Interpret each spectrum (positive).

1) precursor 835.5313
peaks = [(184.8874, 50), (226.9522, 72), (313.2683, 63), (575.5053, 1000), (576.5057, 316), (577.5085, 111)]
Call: Ion C43H80O13P+, likely [M+H]+ of C43H79O13P; structure open. (p = 0.91). Eluted at 611 s.

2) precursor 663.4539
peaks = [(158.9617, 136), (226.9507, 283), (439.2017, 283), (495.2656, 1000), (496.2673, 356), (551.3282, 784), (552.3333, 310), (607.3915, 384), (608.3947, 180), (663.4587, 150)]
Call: [M+H]+ of Tris(2,4-di-tert-butylphenyl)phosphate (C42H63O4P); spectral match. C(C)(C)(C)c1ccc(OP(=O)(Oc2ccc(C(C)(C)C)cc2C(C)(C)C)Oc2ccc(C(C)(C)C)cc2C(C)(C)C)c(C(C)(C)C)c1. Eluted at 694 s.

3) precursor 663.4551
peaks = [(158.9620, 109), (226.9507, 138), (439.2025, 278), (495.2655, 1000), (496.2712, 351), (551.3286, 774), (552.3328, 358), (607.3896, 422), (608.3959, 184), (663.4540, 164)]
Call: Tris(2,4-di-tert-butylphenyl)phosphate, C42H63O4P, [M+H]+, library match (level 2). SMILES CC(C)(C)c1ccc(OP(=O)(Oc2ccc(C(C)(C)C)cc2C(C)(C)C)Oc2ccc(C(C)(C)C)cc2C(C)(C)C)c(C(C)(C)C)c1. Eluted at 694 s.

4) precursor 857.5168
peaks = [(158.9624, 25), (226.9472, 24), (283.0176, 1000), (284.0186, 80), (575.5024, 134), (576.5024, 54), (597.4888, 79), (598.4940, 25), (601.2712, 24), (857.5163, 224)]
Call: Ion C43H79NaO13P+, likely [M+Na]+ of C43H79O13P; structure open. Likely class: Glycerophospholipids. (p = 0.99). Eluted at 619 s.

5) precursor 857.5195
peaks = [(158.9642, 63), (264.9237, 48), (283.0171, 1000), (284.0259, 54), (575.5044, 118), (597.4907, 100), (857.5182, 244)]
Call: Assigned ions: 597.4907 C39H65O4+, 575.5044 C37H67O4+, 283.0171 C6H13NaO9P+, 264.9237 C2H2O13P+. Ion C43H79NaO13P+, likely [M+Na]+ of C43H79O13P; structure open. Likely class: Glycerophospholipids. (p = 0.97). Eluted at 551 s.

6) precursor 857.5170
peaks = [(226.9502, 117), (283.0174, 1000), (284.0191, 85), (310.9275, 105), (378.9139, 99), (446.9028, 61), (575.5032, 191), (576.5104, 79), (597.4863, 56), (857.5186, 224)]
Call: Ion C43H79NaO13P+, likely [M+Na]+ of C43H79O13P; structure open. (p = 0.94). Eluted at 789 s.

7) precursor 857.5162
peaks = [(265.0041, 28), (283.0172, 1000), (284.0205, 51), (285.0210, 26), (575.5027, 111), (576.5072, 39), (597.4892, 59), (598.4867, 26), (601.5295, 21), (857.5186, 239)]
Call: Ion C43H79NaO13P+, likely [M+Na]+ of C43H79O13P; structure open. (p = 0.99). Eluted at 585 s.

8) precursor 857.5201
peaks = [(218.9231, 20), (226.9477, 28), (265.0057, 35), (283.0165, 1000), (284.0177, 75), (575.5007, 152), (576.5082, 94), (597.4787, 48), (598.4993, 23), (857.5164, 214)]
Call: Ion C43H79NaO13P+, likely [M+Na]+ of C43H79O13P; structure open. (p = 0.99). Eluted at 618 s.

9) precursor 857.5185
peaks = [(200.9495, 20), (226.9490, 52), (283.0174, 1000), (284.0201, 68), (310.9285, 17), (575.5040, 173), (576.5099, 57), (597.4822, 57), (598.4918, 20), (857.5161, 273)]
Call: Ion C43H79NaO13P+, likely [M+Na]+ of C43H79O13P; structure open. (p = 0.98). Eluted at 788 s.

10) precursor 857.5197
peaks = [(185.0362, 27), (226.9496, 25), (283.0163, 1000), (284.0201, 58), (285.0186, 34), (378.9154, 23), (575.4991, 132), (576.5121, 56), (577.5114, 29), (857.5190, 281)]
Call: Ion C43H79NaO13P+, likely [M+Na]+ of C43H79O13P; structure open. Likely class: Glycerophospholipids. (p = 0.98). Eluted at 563 s.

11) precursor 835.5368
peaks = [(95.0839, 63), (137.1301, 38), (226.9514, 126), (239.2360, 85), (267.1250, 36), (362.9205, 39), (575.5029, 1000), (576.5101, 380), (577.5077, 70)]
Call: Assigned ions: 575.5029 C37H67O4+, 239.2360 C16H31O+. Ion C43H80O13P+, likely [M+H]+ of C43H79O13P; structure open. (p = 0.92). Eluted at 560 s.

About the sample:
Mass spectrometer: maXis
Study design: Untargeted LC-MS/MS of peanut-based food products (peanut powder with amylase, corn-soy blends, ready-to-use supplementary food) extracted with ethanol or methanol. The design compares extraction solvents across products.
Sample: method: C18 RP-UHPLC maXis positive; run type: blank
Data set: Peanut powders and RUSF
